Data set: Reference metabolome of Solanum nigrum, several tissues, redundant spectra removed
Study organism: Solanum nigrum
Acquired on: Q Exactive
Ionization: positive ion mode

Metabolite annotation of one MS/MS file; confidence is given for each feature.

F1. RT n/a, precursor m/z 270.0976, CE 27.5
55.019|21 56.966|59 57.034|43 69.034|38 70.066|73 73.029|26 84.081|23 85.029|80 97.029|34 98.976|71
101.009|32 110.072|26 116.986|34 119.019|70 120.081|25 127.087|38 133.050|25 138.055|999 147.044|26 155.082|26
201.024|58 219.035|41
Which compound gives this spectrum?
Ion formula C12H16NO6+; adduct and structure open. Confidence 0.93.
Peaks: 138.055 = C7H8NO2+; 85.029 = C4H5O2+; 70.066 = C4H8N+; 57.034 = C3H5O+

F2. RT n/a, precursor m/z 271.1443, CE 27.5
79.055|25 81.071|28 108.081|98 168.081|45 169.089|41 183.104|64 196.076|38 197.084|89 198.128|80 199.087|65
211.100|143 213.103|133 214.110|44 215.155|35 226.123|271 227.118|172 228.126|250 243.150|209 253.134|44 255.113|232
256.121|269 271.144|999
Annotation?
Likely formula C16H18N2O2 ([M+H]+, ion C16H19N2O2+). Confidence 0.96.
Peaks: 271.144 = C16H19N2O2+ precursor; 256.121 = C15H16N2O2+•; 255.113 = C15H15N2O2+; 253.134 = C16H17N2O+; 243.150 = C15H19N2O+; 228.126 = C14H16N2O+•; 227.118 = C14H15N2O+; 226.123 = C15H16NO+; 215.155 = C14H19N2+; 214.110 = C13H14N2O+•; 213.103 = C13H13N2O+; 211.100 = C14H13NO+•; 199.087 = C12H11N2O+; 198.128 = C14H16N+; 197.084 = C13H11NO+•; 196.076 = C13H10NO+; 183.104 = C13H13N+•; 169.089 = C12H11N+•; 168.081 = C12H10N+; 108.081 = C7H10N+; 81.071 = C6H9+; 79.055 = C6H7+

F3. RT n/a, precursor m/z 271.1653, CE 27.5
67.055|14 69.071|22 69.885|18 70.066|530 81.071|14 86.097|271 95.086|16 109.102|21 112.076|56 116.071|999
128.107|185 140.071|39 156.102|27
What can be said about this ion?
Likely formula C13H22N2O4 ([M+H]+, ion C13H23N2O4+). Confidence 0.99.
Possible structures for C13H22N2O4 [M+H]+ (probability): CC(=O)NC(CC(C)C)C(=O)N1CCCC1C(=O)O (0.10); CCC(C)C(NC(C)=O)C(=O)N1CCCC1C(=O)O (in silico) (0.07); other (0.83)
Peaks: 128.107 = C7H14NO+; 116.071 = C5H10NO2+; 112.076 = C6H10NO+; 86.097 = C5H12N+; 70.066 = C4H8N+

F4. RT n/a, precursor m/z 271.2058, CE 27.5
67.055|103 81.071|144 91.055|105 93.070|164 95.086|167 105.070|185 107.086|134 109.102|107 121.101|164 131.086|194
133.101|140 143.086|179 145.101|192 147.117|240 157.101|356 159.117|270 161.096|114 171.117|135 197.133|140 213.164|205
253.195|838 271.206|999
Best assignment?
Ion formula C19H27O+; adduct and structure open. Confidence 1.00.
Peaks: 271.206 = C19H27O+ precursor; 253.195 = C19H25+; 213.164 = C16H21+; 197.133 = C15H17+; 171.117 = C13H15+; 161.096 = C11H13O+; 159.117 = C12H15+; 157.101 = C12H13+; 147.117 = C11H15+; 145.101 = C11H13+; 143.086 = C11H11+; 133.101 = C10H13+; 131.086 = C10H11+; 121.101 = C9H13+; 109.102 = C8H13+; 107.086 = C8H11+; 105.070 = C8H9+; 95.086 = C7H11+; 93.070 = C7H9+; 91.055 = C7H7+; 81.071 = C6H9+; 67.055 = C5H7+

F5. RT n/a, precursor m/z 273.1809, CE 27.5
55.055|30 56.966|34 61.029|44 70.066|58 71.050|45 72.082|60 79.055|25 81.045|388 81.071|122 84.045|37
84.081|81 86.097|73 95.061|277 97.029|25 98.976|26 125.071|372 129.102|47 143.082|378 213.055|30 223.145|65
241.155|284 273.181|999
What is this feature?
Likely formula C13H24N2O4 ([M+H]+, ion C13H25N2O4+). Confidence 0.84.
Peaks: 273.181 = C13H25N2O4+ precursor; 241.155 = C12H21N2O3+; 223.145 = C12H19N2O2+; 143.082 = C6H11N2O2+; 129.102 = C6H13N2O+; 125.071 = C6H9N2O+; 97.029 = C5H5O2+; 95.061 = C5H7N2+; 86.097 = C5H12N+; 84.081 = C5H10N+; 84.045 = C4H6NO+; 81.071 = C6H9+; 81.045 = C4H5N2+; 79.055 = C6H7+; 72.082 = C4H10N+; 71.050 = C4H7O+; 70.066 = C4H8N+; 61.029 = C2H5O2+; 55.055 = C4H7+

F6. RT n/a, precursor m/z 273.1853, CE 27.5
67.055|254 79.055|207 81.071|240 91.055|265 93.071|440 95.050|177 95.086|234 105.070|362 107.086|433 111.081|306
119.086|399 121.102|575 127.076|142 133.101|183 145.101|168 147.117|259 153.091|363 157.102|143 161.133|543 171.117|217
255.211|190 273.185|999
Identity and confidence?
Ion formula C18H25O2+; adduct and structure open. Confidence 0.98.
Peaks: 273.185 = C18H25O2+ precursor; 171.117 = C13H15+; 161.133 = C12H17+; 157.102 = C12H13+; 153.091 = C9H13O2+; 147.117 = C11H15+; 145.101 = C11H13+; 133.101 = C10H13+; 127.076 = C7H11O2+; 121.102 = C9H13+; 119.086 = C9H11+; 111.081 = C7H11O+; 107.086 = C8H11+; 105.070 = C8H9+; 95.086 = C7H11+; 95.050 = C6H7O+; 93.071 = C7H9+; 91.055 = C7H7+; 81.071 = C6H9+; 79.055 = C6H7+; 67.055 = C5H7+

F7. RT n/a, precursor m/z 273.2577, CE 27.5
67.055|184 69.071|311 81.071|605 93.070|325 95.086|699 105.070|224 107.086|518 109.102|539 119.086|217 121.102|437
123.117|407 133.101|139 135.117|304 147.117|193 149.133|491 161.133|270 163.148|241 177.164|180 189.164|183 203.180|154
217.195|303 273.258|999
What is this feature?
Ion formula C20H33+; adduct and structure open. Confidence 1.00.
Peaks: 273.258 = C20H33+ precursor; 217.195 = C16H25+; 203.180 = C15H23+; 189.164 = C14H21+; 177.164 = C13H21+; 163.148 = C12H19+; 161.133 = C12H17+; 149.133 = C11H17+; 147.117 = C11H15+; 135.117 = C10H15+; 133.101 = C10H13+; 123.117 = C9H15+; 121.102 = C9H13+; 119.086 = C9H11+; 109.102 = C8H13+; 107.086 = C8H11+; 105.070 = C8H9+; 95.086 = C7H11+; 93.070 = C7H9+; 81.071 = C6H9+; 69.071 = C5H9+; 67.055 = C5H7+

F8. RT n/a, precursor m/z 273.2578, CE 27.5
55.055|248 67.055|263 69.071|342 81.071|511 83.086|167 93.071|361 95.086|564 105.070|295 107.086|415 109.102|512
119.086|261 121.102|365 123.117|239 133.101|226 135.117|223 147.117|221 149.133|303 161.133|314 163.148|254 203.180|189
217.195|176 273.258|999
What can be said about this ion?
Ion formula C20H33+; adduct and structure open. Confidence 1.00.
Peaks: 273.258 = C20H33+ precursor; 217.195 = C16H25+; 203.180 = C15H23+; 163.148 = C12H19+; 161.133 = C12H17+; 149.133 = C11H17+; 147.117 = C11H15+; 135.117 = C10H15+; 133.101 = C10H13+; 123.117 = C9H15+; 121.102 = C9H13+; 119.086 = C9H11+; 109.102 = C8H13+; 107.086 = C8H11+; 105.070 = C8H9+; 95.086 = C7H11+; 93.071 = C7H9+; 83.086 = C6H11+; 81.071 = C6H9+; 69.071 = C5H9+; 67.055 = C5H7+; 55.055 = C4H7+
